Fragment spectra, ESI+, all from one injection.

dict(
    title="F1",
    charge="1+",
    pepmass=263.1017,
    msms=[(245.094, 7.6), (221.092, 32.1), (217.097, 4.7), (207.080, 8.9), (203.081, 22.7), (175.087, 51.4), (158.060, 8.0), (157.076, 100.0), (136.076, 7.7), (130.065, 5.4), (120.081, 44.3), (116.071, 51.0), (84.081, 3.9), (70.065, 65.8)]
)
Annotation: Fragment formulas: 157.076 C10H9N2+, 70.065 C4H8N+. Ion formula C13H15N2O4+; adduct and structure open. Confidence 0.92. It comes off at 3.1 min.
Structure candidates for C13H14N2O4 [M+H]+, most likely first: CC(=O)N1C(C(=O)O)CC2(O)c3ccccc3NC12, p=0.16 | other, p=0.84

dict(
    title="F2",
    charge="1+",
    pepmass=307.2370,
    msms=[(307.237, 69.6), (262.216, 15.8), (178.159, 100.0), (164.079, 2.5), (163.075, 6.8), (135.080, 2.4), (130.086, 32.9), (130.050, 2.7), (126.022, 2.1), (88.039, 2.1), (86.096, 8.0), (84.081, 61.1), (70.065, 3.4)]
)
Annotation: Fragments: 178.159 C12H20N+, 130.086 C6H12NO2+, 84.081 C5H10N+. Ion formula C18H31N2O2+; adduct and structure open. Likely class: Carboxylic acids and derivatives. Confidence 0.98. It comes off at 3.1 min.

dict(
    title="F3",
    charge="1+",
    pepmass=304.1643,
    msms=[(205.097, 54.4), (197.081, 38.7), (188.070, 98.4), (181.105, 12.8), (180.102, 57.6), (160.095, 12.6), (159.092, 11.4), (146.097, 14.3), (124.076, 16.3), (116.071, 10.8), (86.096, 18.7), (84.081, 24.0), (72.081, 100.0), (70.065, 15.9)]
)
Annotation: Marker ions: 72.081 valine immonium. Tentative: Val-trp (C16H21N3O3, [M+H]+), CC(C)C(N)C(=O)NC(Cc1c[nH]c2ccccc12)C(=O)O, or a close isomer. Compound class: Carboxylic acids and derivatives. It comes off at 3.1 min.

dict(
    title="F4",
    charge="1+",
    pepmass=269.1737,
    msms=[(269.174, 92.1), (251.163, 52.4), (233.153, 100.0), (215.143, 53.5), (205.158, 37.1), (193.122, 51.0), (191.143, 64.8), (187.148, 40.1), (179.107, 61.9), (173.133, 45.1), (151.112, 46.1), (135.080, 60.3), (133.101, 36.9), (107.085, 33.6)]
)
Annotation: Main product ions: 233.153 C15H21O2+, 191.143 C13H19O+. Level 3: related to the [M+H]+ ion of Verrucarol, CC1=CC2OC3CC(O)C(C)(C2(CO)CC1)C31CO1, with +H2 (+2.0157 Da). Likely C15H24O4, observed as [M+H]+. The link is tentative. It comes off at 3.1 min.

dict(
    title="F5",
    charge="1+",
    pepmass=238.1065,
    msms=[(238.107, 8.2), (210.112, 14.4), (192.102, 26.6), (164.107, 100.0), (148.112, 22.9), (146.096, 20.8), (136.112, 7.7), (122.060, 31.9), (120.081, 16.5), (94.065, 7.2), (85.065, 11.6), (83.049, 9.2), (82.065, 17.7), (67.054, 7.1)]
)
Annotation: Peaks explained: 192.102 C11H14NO2+, 164.107 C10H14NO+, 122.060 C7H8NO+. Ion C12H16NO4+, likely [M+H]+ of C12H15NO4; structure open. Confidence 0.77. It comes off at 3.1 min.

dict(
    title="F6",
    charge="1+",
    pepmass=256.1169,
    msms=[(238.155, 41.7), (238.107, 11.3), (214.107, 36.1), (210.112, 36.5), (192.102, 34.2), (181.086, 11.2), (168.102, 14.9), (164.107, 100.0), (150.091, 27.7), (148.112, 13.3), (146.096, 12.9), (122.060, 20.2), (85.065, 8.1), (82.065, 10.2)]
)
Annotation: Fragment formulas: 214.107 C10H16NO4+, 210.112 C11H16NO3+, 192.102 C11H14NO2+, 164.107 C10H14NO+. Ion C12H18NO5+, likely [M+H]+ of C12H17NO5; structure open. Confidence 0.94. It comes off at 3.1 min.
Structure candidates for C12H17NO5 [M+H]+, most likely first: O=Cc1ccc(CO)n1CCCCC(O)C(=O)O (in silico), p=0.15 | other, p=0.85

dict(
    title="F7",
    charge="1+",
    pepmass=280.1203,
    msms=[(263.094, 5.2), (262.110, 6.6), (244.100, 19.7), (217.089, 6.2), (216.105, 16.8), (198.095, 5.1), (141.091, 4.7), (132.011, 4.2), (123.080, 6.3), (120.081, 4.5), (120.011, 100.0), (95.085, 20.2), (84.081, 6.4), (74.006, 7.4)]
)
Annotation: Fragments: 244.100 C11H18NO3S+, 120.011 C3H6NO2S+, 95.085 C7H11+. Ion C11H22NO5S+, likely [M+H]+ of C11H21NO5S; structure open. Likely class: Carboxylic acids and derivatives. Confidence 0.99. It comes off at 3.2 min.
Structure candidates for C11H21NO5S [M+H]+, most likely first: CCCCCC(O)C(SCC(N)C(=O)O)C(=O)O (in silico), p=0.15 | other, p=0.85

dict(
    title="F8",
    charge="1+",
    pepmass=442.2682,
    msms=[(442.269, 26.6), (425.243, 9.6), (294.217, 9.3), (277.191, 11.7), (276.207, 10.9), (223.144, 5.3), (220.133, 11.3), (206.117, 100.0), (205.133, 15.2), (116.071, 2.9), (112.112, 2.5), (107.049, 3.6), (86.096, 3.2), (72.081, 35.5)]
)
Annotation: Assigned ions: 206.117 C12H16NO2+, 205.133 C12H17N2O+, 72.081 C4H10N+. Ion C25H36N3O4+, likely [M+H]+ of C25H35N3O4; structure open. Likely class: Phenols. Confidence 0.95. It comes off at 3.2 min.
Structure candidates for C25H35N3O4 [M+H]+, most likely first: NCCCCN(CCCNC(=O)CCc1ccc(O)cc1)C(=O)CCc1ccc(O)cc1 (in silico), p=0.17 | O=C(CCc1ccc(O)cc1)NCCCCNCCCNC(=O)CCc1ccc(O)cc1 (in silico), p=0.03 | other, p=0.80

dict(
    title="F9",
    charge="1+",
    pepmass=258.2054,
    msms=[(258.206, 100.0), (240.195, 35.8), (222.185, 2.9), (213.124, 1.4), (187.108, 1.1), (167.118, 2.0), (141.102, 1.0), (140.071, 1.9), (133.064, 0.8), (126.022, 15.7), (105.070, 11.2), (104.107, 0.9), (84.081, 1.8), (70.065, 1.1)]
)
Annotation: Peaks explained: 240.195 C14H26NO2+, 222.185 C14H24NO+, 140.071 C7H10NO2+, 105.070 C8H9+. Ion formula C14H28NO3+; adduct and structure open. Confidence 0.95. It comes off at 3.2 min.
Structure candidates for C14H27NO3 [M+H]+, most likely first: CC1NC(CCCCCCCC(=O)O)CCC1O, p=0.21 | other, p=0.79

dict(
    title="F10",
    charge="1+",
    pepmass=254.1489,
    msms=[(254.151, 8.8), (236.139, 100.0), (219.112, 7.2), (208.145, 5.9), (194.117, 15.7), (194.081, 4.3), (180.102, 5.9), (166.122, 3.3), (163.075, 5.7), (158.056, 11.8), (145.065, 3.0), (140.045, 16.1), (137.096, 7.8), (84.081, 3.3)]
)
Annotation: Fragment formulas: 236.139 C12H18N3O2+, 140.045 C5H6N3O2+. Ion C12H20N3O3+, likely [M+H]+ of C12H19N3O3; structure open. Confidence 0.94. It comes off at 3.2 min.

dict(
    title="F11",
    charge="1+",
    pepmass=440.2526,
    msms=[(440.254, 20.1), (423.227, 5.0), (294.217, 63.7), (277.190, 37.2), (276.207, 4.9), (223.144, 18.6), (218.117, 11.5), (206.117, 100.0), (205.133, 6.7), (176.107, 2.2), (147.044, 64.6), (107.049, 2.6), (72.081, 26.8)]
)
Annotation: Fragments: 206.117 C12H16NO2+, 147.044 C9H7O2+. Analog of Dicoumaroyl Spermidine (O=C(C=Cc1ccc(O)cc1)NCCCCNCCCNC(=O)C=Cc1ccc(O)cc1); mass difference +2.0157, +H2. That gives C25H33N3O4 ([M+H]+). Treat the relationship as a lead only. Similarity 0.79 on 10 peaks. It comes off at 3.2 min.

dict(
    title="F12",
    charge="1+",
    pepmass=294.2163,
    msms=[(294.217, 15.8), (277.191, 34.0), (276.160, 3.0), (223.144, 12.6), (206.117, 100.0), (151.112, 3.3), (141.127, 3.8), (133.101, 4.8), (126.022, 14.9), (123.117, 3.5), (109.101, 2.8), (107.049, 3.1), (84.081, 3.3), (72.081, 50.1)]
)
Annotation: Peaks explained: 206.117 C12H16NO2+, 72.081 C4H10N+. Ion formula C16H28N3O2+; adduct and structure open. Likely class: Phenols. Confidence 1.00. Possibly an in-source product of F11. It comes off at 3.2 min.

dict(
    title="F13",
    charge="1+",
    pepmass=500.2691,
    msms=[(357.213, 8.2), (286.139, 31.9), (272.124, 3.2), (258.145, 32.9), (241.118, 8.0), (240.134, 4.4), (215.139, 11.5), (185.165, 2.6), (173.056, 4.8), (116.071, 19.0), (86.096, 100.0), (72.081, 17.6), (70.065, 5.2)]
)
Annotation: Assigned ions: 286.139 C12H20N3O5+, 258.145 C11H20N3O4+, 86.096 C5H12N+. Ion C22H38N5O8+, likely [M+H]+ of C22H37N5O8; structure open. Likely class: Polypeptides. Confidence 0.98. It comes off at 3.2 min.
Structure candidates for C22H37N5O8 [M+H]+, most likely first: CCC(C)C(NC(=O)CNC(=O)C(N)CC(=O)O)C(=O)NC(C(=O)N1CCCC1C(=O)O)C(C)C (in silico), p=0.12 | other, p=0.88

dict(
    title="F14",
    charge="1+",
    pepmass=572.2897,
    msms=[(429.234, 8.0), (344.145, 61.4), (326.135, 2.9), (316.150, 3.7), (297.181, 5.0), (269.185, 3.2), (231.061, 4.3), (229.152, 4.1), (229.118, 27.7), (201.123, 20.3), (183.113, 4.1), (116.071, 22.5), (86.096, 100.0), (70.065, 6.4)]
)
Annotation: Fragments: 344.145 C14H22N3O7+, 229.118 C10H17N2O4+, 86.096 C5H12N+. Ion C25H42N5O10+, likely [M+H]+ of C25H41N5O10; structure open. Likely class: Polypeptides. Confidence 0.99. It comes off at 3.2 min.

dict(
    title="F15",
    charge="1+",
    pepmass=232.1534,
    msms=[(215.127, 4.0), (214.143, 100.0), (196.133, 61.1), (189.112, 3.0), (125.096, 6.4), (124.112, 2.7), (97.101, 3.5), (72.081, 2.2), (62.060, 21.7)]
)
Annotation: Fragment formulas: 214.143 C11H20NO3+, 196.133 C11H18NO2+, 125.096 C8H13O+, 62.060 C2H8NO+. Ion formula C11H22NO4+; adduct and structure open. Likely class: Hydroxy acids and derivatives. Confidence 1.00. It comes off at 3.2 min.

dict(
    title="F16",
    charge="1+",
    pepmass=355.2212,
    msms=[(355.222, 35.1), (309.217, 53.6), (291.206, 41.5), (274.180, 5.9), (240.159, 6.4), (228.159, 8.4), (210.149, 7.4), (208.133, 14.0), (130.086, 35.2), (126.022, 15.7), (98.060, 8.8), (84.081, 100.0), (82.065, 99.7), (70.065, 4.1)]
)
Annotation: Ion formula C18H31N2O5+; adduct and structure open. This ion alone may not settle the call. Confidence 0.93. It comes off at 3.3 min.

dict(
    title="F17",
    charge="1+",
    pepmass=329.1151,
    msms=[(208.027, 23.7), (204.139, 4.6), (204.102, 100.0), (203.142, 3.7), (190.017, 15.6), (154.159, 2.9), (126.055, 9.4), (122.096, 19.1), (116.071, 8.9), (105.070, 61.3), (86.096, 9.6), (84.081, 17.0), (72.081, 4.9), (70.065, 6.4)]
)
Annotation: Fragments: 208.027 C6H10NO5S+, 204.102 C12H14NO2+, 105.070 C8H9+. Ion C14H21N2O5S+, likely [M+H]+ of C14H20N2O5S; structure open. Likely class: Fatty Acyls. Confidence 0.97. It comes off at 3.3 min.
Structure candidates for C14H20N2O5S [M+H]+, most likely first: O=C(CCC(=O)NCCS(=O)(=O)O)NCCc1ccccc1 (in silico), p=0.20 | other, p=0.80

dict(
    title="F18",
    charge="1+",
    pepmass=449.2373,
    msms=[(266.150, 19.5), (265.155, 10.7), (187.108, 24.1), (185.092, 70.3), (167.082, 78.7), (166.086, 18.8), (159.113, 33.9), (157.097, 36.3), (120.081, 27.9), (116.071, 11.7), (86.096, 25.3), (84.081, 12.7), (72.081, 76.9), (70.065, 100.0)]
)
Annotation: Fragment formulas: 167.082 C8H11N2O2+, 70.065 C4H8N+. Ion C22H33N4O6+, likely [M+H]+ of C22H32N4O6; structure open. Likely class: Polypeptides. Confidence 0.98. It comes off at 3.3 min.
Structure candidates for C22H32N4O6 [M+H]+, most likely first: CC(C)C(NC(=O)C(CO)NC(=O)C1CCCN1)C(=O)NC(Cc1ccccc1)C(=O)O (in silico), p=0.21 | other, p=0.79

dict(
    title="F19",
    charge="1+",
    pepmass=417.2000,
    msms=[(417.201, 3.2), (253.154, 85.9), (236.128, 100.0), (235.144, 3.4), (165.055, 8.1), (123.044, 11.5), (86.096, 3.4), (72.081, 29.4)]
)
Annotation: Peaks explained: 253.154 C13H21N2O3+, 236.128 C13H18NO3+, 72.081 C4H10N+. Ion C22H29N2O6+, likely [M+H]+ of C22H28N2O6; structure open. Likely class: Phenols. Confidence 0.98. It comes off at 3.3 min.
Structure candidates for C22H28N2O6 [M+H]+, most likely first: O=C(CCc1ccc(O)c(O)c1)NCCCCNC(=O)CCc1ccc(O)c(O)c1 (in silico), p=0.20 | O=C(CCc1ccc(O)cc1O)NCCCCNC(=O)CCc1ccc(O)cc1O, p=0.04 | other, p=0.76

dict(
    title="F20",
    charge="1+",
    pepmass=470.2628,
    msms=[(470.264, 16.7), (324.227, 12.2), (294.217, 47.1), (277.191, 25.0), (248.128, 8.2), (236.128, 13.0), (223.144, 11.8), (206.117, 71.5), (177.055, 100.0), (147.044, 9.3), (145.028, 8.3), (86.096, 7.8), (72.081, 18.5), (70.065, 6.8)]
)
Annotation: Main product ions: 206.117 C12H16NO2+, 177.055 C10H9O3+. Ion C26H36N3O5+, likely [M+H]+ of C26H35N3O5; structure open. Likely class: Cinnamic acids and derivatives. Confidence 0.95. It comes off at 3.3 min.
Structure candidates for C26H35N3O5 [M+H]+, most likely first: COc1cc(C=CC(=O)N(CCCCN)CCCNC(=O)CCc2ccc(O)cc2)ccc1O (in silico), p=0.09 | COc1cc(C=CC(=O)NCCCCNCCCNC(=O)CCc2ccc(O)cc2)ccc1O (in silico), p=0.07 | other, p=0.84

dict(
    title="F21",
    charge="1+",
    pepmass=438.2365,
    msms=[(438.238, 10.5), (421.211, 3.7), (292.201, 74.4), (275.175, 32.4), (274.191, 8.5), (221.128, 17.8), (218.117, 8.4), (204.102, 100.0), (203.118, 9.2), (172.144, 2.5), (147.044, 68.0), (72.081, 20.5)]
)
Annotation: Peaks explained: 292.201 C16H26N3O2+, 204.102 C12H14NO2+, 147.044 C9H7O2+. Tentative: Dicoumaroyl Spermidine (C25H31N3O4, [M+H]+), O=C(C=Cc1ccc(O)cc1)NCCCCNCCCNC(=O)C=Cc1ccc(O)cc1, or a close isomer. (Benzenoids > Benzene and substituted derivatives). It comes off at 3.3 min.

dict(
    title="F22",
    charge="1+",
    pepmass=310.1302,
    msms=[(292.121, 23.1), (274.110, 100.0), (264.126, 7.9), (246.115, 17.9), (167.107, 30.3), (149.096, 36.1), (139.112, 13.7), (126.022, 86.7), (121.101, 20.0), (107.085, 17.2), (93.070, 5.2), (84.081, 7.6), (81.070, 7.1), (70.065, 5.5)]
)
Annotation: Ion C12H24NO6S+, likely [M+H]+ of C12H23NO6S; structure open. Likely class: Fatty Acyls. Confidence 0.97. It comes off at 3.3 min.
Structure candidates for C12H23NO6S [M+H]+, most likely first: O=C(O)CCCCCCCCC(=O)NCCS(=O)(=O)O (in silico), p=0.22 | other, p=0.78

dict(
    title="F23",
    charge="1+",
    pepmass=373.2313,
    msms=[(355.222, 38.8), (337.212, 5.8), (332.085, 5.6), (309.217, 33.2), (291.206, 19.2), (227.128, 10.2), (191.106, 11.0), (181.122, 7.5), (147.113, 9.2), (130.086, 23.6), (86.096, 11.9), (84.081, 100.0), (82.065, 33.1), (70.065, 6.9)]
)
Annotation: Fragments: 355.222 C18H31N2O5+, 84.081 C5H10N+. Ion C18H33N2O6+, likely [M+H]+ of C18H32N2O6; structure open. Likely class: Carboxylic acids and derivatives. Confidence 0.94. It comes off at 3.3 min.

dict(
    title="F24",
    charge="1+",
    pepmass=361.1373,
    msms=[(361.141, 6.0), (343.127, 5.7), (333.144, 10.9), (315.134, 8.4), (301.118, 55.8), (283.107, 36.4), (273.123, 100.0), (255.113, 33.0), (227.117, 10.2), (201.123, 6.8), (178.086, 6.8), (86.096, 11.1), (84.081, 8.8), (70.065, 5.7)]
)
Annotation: Ion C18H21N2O6+, likely [M+H]+ of C18H20N2O6; structure open. Confidence 0.94. It comes off at 3.3 min.
Structure candidates for C18H20N2O6 [M+H]+, most likely first: CC1=C(CCC(=O)O)C(=Cc2[nH]c(C=O)c(C)c2CCC(=O)O)NC1=O (in silico), p=0.09 | Cc1c(-c2[nH]c(C=O)c(CCC(=O)O)c2C)[nH]c(C=O)c1CCC(=O)O (in silico), p=0.03 | Cc1c(C=O)[nH]c(-c2[nH]c(C=O)c(C)c2CCC(=O)O)c1CCC(=O)O (in silico), p=0.03 | other, p=0.85

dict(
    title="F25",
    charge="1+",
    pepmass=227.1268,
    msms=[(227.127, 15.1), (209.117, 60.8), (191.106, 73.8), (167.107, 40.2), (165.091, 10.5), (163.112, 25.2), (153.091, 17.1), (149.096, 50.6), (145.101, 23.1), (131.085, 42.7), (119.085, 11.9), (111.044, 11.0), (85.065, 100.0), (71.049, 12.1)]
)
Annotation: Fragments: 191.106 C12H15O2+, 85.065 C5H9O+. Level 3: C12H18O4 | [M+H]+ | 12-hydroxyjasmonic acid or isomer | O=C(O)CC1CCC(=O)C1CC=CCCO. Class: Fatty Acyls. It comes off at 3.4 min.

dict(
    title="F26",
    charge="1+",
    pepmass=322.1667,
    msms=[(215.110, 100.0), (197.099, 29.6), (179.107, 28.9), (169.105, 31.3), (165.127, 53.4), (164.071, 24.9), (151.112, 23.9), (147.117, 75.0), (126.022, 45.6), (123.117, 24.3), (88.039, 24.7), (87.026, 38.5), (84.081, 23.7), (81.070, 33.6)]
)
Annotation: Fragment formulas: 215.110 C11H19O2S+, 165.127 C11H17O+, 147.117 C11H15+, 126.022 C2H8NO3S+. Ion C14H28NO5S+, likely [M+H]+ of C14H27NO5S; structure open. Likely class: Carboxylic acids and derivatives. Confidence 0.91. It comes off at 3.4 min.

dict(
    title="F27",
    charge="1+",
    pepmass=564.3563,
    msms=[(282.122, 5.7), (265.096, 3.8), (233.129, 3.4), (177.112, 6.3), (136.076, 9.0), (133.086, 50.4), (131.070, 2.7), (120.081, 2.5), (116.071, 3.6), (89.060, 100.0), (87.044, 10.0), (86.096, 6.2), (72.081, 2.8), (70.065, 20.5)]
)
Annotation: Ion formula C24H54NO13+; adduct and structure open. Likely class: Organooxygen compounds. Confidence 1.00. It comes off at 3.4 min.

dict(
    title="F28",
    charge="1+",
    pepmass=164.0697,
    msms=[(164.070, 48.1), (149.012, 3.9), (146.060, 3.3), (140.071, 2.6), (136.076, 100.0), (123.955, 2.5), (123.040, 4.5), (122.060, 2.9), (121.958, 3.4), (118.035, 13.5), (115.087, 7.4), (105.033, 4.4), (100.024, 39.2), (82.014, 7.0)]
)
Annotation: Ion formula C9H10NO2+; adduct and structure open. This ion alone may not settle the call. Confidence 0.98. It comes off at 3.4 min.

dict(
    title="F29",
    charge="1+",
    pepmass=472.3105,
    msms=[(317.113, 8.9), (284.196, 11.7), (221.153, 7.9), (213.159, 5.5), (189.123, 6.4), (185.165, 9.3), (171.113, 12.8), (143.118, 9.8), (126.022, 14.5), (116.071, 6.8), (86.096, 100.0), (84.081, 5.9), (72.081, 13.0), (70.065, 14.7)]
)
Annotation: Main product ions: 86.096 C5H12N+, 70.065 C4H8N+. Ion C22H42N5O6+, likely [M+H]+ of C22H41N5O6; structure open. Confidence 0.92. It comes off at 3.4 min.

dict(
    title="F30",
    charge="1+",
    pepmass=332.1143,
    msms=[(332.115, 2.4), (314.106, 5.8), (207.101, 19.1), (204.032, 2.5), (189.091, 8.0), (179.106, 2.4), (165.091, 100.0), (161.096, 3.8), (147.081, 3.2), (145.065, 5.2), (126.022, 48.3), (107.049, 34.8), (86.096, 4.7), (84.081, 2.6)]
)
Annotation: Assigned ions: 314.106 C14H20NO5S+, 207.101 C12H15O3+, 189.091 C12H13O2+, 165.091 C10H13O2+, 126.022 C2H8NO3S+, 107.049 C7H7O+. Ion C14H22NO6S+, likely [M+H]+ of C14H21NO6S; structure open. Likely class: Fatty Acyls. Confidence 0.96. It comes off at 3.4 min.
Structure candidates for C14H21NO6S [M+H]+, most likely first: CC(=O)CCCc1ccc(CCC(=O)NCCS(=O)(=O)O)o1 (in silico), p=0.19 | other, p=0.81

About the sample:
Organism: Nasua nasua
Mass spectrometer: Q Exactive
Material: feces
Method: LC-MS/MS, Q Exactive, DDA
Extract: 50% methanol
Title: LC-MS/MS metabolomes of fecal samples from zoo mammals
